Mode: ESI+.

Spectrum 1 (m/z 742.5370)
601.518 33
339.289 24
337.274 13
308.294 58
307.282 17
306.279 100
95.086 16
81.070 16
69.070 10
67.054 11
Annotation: Level 3: PE 36:3 | C41H76NO8P | [M+H]+. RT = 8.2 min

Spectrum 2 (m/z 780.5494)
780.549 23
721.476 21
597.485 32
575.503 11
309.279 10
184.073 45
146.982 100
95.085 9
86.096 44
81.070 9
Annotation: Likely formula C42H80NO8P ([M+Na]+, ion C42H80NNaO8P+). RT = 8.2 min

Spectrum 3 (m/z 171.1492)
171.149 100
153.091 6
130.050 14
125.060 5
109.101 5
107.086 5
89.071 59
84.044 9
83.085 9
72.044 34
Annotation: Likely formula C9H18N2O ([M+H]+, ion C9H19N2O+). RT = 8.2 min.
Chance of each structure for C9H18N2O [M+H]+: 3-Cyclohexyl-1,1-dimethylurea, CN(C)C(=O)NC1CCCCC1 (14%); something else (86%)

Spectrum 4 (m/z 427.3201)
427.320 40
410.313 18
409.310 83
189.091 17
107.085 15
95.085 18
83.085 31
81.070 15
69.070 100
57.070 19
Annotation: Likely formula C28H42O3 ([M+H]+, ion C28H43O3+). RT = 8.2 min.
Chance of each structure for C28H42O3 [M+H]+: 5,8-Epidioxyergosta-6,9(11),22-trien-3-ol, CC(C)C(C)C=CC(C)C1CCC2C34C=CC5(CC(O)CCC5(C)C3=CCC12C)OO4 (7%); CC(C)C(C)C=CC(C)C1CCC2C3C(=O)C4OC45CC(O)CCC5(C)C3=CCC12C (6%); something else (87%)

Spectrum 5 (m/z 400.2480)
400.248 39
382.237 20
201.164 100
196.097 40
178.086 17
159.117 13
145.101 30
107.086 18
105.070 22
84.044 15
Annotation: C24H33NO4, [M+H]+: Altersetin or an isomer (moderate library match). C1(C)CCC2C(C=CC(C=CC=CC)C2(C)C(O)=C2C(=O)C(C(C)O)N=C2O)C1 Ambiguous: CC=CC=CC1C=CC2CC(C)CCC2C1(C)C(=O)c1c(O)[nH]c(C(C)O)c1O fits too. RT = 8.2 min

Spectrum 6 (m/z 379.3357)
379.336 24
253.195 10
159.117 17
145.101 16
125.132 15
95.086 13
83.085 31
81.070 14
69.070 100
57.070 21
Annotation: Composition C28H43+; not identified further. RT = 8.3 min.
Chance of each structure: Ergosterol, CC(C)C(C)C=CC(C)C1CCC2C3=CC=C4CC(O)CCC4(C)C3CCC21C as [M+H-H2O]+ (26%); CC(C)C(C)C=CC(C)C1CCC2C3C(O)C=C4CC(O)CCC4(C)C3CCC12C as [M+H-2H2O]+ (8%); CC1=C(C=CC2=CCCC3(C)C2CCC3C(C)C=CC(C)C(C)C)CC(O)CC1 as [M+H-H2O]+ (4%); ergosta-7,22-diene-3beta,6beta-diol, CC(C)C(C)C=CC(C)C1CCC2C3=CC(O)C4CC(O)CCC4(C)C3CCC21C as [M+H-2H2O]+ (3%); something else (59%)

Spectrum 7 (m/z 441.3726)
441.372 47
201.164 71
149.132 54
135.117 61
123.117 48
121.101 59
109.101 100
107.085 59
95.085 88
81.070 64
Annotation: Likely formula C30H48O2 ([M+H]+, ion C30H49O2+). Class: Prenol lipids. RT = 8.3 min.
Chance of each structure for C30H48O2 [M+H]+: 22-Hydoxy-2-hopen-1-one, CC(C)(O)C1CCC2(C)C1CCC1(C)C2CCC2C3(C)C(=O)C=CC(C)(C)C3CCC21C (7%); cycloartane-3,24-dione, CC(C)C(=O)CCC(C)C1CCC2(C)C3CCC4C(C)(C)C(=O)CCC45CC35CCC12C (3%); something else (90%)

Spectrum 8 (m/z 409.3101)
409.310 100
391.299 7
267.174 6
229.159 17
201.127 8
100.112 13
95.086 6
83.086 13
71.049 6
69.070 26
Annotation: Composition C28H41O2+; not identified further. RT = 8.3 min

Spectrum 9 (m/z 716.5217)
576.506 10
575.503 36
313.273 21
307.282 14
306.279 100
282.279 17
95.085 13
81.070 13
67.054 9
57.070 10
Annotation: [M+H]+ of PE 34:2, C39H74NO8P (rule-based lipid annotation). Sum composition; the individual chains are not resolved. RT = 8.3 min

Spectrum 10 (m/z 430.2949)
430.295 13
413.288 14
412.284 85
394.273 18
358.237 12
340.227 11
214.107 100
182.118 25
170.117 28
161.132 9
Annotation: Level 2: C26H39NO4 | [M+H]+ | CCC(C)c1c(O)c(C(=O)C2C3C(C)CC(C)CC3C=CC2C2(C)OC2C)c(O)n1C. RT = 8.3 min

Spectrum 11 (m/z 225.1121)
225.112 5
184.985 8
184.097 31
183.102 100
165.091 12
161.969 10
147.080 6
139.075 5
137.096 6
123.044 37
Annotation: Likely formula C12H16O4 ([M+H]+, ion C12H17O4+). RT = 8.3 min

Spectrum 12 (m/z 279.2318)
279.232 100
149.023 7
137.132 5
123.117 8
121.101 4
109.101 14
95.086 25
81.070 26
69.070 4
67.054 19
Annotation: Composition C18H31O2+; not identified further. RT = 8.3 min

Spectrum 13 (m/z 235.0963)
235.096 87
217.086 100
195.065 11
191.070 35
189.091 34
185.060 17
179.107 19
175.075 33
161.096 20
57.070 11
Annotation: Likely formula C13H14O4 ([M+H]+, ion C13H15O4+). RT = 8.3 min

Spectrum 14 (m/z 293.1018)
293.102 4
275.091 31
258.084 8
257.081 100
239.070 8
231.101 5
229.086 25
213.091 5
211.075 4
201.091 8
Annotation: C15H16O6, seen as [M+H]+. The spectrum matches Altenuene, c12c(O)cc(OC)cc1C1=CC(O)C(O)CC1(C)OC2=O (MSI level 2). Stereochemistry is not determined. RT = 8.4 min

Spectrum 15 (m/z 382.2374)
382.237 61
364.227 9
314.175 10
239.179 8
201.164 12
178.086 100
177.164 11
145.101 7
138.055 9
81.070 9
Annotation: Composition C24H32NO3+; not identified further. RT = 8.4 min

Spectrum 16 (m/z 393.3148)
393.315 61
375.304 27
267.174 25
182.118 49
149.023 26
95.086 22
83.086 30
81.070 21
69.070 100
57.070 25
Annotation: Composition C28H41O+; not identified further. RT = 8.4 min

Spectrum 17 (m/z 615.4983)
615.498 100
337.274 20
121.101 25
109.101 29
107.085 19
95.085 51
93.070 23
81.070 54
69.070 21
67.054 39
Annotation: Composition C39H67O5+; not identified further. RT = 8.4 min

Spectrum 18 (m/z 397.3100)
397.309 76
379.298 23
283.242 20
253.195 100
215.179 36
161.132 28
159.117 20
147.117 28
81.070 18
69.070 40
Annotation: Composition C27H41O2+; not identified further. RT = 8.4 min

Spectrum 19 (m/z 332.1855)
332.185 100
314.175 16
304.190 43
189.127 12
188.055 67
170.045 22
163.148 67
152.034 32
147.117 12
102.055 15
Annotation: Composition C19H26NO4+; not identified further. RT = 8.4 min

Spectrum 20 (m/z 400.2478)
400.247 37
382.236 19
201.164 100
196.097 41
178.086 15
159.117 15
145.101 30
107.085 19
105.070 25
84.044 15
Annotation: Tentative: Altersetin (C24H33NO4, [M+H]+), CC=CC=CC1C=CC2CC(C)CCC2C1(C)C(O)=C1C(=O)C(C(C)O)N=C1O, or a close isomer. Alternative with the same formula: CC=CC=CC1C=CC2CC(C)CCC2C1(C)C(=O)c1c(O)[nH]c(C(C)O)c1O. RT = 8.4 min

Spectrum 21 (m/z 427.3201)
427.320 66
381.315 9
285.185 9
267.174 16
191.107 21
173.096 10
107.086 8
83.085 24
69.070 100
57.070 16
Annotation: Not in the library, but it fragments like Ergosterol peroxide (CC(C)C(C)C=CC(C)C1CCC2C1(C)CCC1C23C=CC2(CC(O)CCC12C)OO3) offset by -2.0157 = -H2. Formula C28H42O3, [M+H]+. The link is tentative. RT = 8.4 min

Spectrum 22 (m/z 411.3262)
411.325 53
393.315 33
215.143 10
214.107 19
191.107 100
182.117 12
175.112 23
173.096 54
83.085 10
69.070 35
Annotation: Composition C28H43O2+; not identified further. RT = 8.4 min

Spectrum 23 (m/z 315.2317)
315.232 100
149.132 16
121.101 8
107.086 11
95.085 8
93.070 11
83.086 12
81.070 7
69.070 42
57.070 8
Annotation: Composition C21H31O2+; not identified further. RT = 8.5 min

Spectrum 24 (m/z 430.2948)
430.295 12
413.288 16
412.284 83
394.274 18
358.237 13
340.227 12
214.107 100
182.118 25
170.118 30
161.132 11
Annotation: C26H39NO4, [M+H]+, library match (level 2). SMILES O1C(C)C1(C)C1C=CC2CC(C)CC(C)C2C1C(=O)c1c(O)c(C(C)CC)n(C)c1O Stereochemistry is not determined. RT = 8.5 min

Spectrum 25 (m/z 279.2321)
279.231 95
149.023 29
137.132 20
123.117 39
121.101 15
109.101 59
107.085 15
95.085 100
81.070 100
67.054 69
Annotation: Composition C18H31O2+; not identified further. RT = 8.5 min

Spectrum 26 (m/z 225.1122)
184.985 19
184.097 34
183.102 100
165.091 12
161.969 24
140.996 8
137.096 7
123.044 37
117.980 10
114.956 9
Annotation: Likely formula C12H16O4 ([M+H]+, ion C12H17O4+). RT = 8.5 min

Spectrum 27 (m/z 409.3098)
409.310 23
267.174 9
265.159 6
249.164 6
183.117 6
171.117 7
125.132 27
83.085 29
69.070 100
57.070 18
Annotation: Composition C28H41O2+; not identified further. RT = 8.5 min.
Chance of each structure for C28H40O2 [M+H]+: Tricholimbrin C, Cc1c2c(cc3c1CCC1(C)C3C(=O)CC1C(C)C=CC(C)C(C)C)CCC(O)C2 (8%); Citreoanthrasteroide A, Cc1c2c(cc3c1C(=O)CC1(C)C3CCC1C(C)C=CC(C)C(C)C)CCC(O)C2 (3%); something else (89%)

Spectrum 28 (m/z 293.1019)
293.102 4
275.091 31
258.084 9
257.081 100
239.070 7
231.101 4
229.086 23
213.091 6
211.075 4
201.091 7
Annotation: Altenuene, C15H16O6, [M+H]+, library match (level 2). SMILES COc1cc(O)c2c(c1)C1=CC(O)C(O)CC1(C)OC2=O. RT = 8.5 min

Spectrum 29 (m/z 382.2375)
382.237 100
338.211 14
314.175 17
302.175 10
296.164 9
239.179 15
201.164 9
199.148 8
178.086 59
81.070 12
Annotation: Composition C24H32NO3+; not identified further. RT = 8.5 min

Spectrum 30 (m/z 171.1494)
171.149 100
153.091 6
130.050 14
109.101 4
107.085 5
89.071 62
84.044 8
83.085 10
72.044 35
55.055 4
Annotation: Likely formula C9H18N2O ([M+H]+, ion C9H19N2O+). RT = 8.6 min.
Chance of each structure for C9H18N2O [M+H]+: 3-Cyclohexyl-1,1-dimethylurea, CN(C)C(=O)NC1CCCCC1 (14%); something else (86%)

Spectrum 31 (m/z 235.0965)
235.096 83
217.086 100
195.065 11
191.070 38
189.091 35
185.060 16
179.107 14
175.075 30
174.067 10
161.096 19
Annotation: Likely formula C13H14O4 ([M+H]+, ion C13H15O4+). RT = 8.6 min

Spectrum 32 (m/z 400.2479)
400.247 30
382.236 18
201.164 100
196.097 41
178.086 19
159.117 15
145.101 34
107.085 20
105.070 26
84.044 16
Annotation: Formula C24H33NO4, ion [M+H]+. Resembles Altersetin (CC=CC=CC1C=CC2CC(C)CCC2C1(C)C(O)=C1C(=O)C(C(C)O)N=C1O) but not peak for peak; possibly an isomer. Could also be CC=CC=CC1C=CC2CC(C)CCC2C1(C)C(=O)c1c(O)[nH]c(C(C)O)c1O. RT = 8.6 min

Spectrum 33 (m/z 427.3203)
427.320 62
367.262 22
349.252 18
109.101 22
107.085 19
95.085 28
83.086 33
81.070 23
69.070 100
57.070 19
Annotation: Composition C28H43O3+; not identified further. RT = 8.6 min

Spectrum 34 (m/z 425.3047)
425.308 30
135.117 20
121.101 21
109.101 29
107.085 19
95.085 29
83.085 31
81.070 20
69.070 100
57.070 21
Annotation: Composition C28H41O3+; not identified further. RT = 8.6 min

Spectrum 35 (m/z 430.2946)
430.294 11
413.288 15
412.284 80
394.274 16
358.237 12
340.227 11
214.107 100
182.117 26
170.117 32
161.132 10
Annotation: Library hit: O1C(C)C1(C)C1C=CC2CC(C)CC(C)C2C1C(=O)c1c(O)c(C(C)CC)n(C)c1O; C26H39NO4; [M+H]+. RT = 8.7 min

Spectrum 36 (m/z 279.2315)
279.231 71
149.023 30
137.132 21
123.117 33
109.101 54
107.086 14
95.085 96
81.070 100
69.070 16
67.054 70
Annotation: Composition C18H31O2+; not identified further. RT = 8.7 min

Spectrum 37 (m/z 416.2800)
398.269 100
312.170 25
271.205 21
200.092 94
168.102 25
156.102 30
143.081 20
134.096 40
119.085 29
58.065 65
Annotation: Likely formula C25H37NO4 ([M+H]+, ion C25H38NO4+). RT = 8.7 min.
Chance of each structure for C25H37NO4 [M+H]+: CC1CC(C)C2C(C=CC(C3(C)OC3C)C2C(=O)C2=C(O)C(C(C)C)N(C)C2=O)C1 (27%); something else (73%)

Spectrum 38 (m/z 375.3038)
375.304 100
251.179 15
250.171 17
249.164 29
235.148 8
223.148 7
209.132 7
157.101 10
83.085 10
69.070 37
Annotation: Composition C28H39+; not identified further. RT = 8.7 min

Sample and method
Organism: Alternaria
Instrument: Q Exactive
Preparation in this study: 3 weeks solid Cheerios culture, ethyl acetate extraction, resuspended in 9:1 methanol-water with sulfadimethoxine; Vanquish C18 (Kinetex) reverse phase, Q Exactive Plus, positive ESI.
Extract: ethyl acetate
Time: 3 weeks
Material: fungal culture extract
Method: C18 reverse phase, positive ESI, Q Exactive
Study: Chemical and Genetic Fungal Diversity
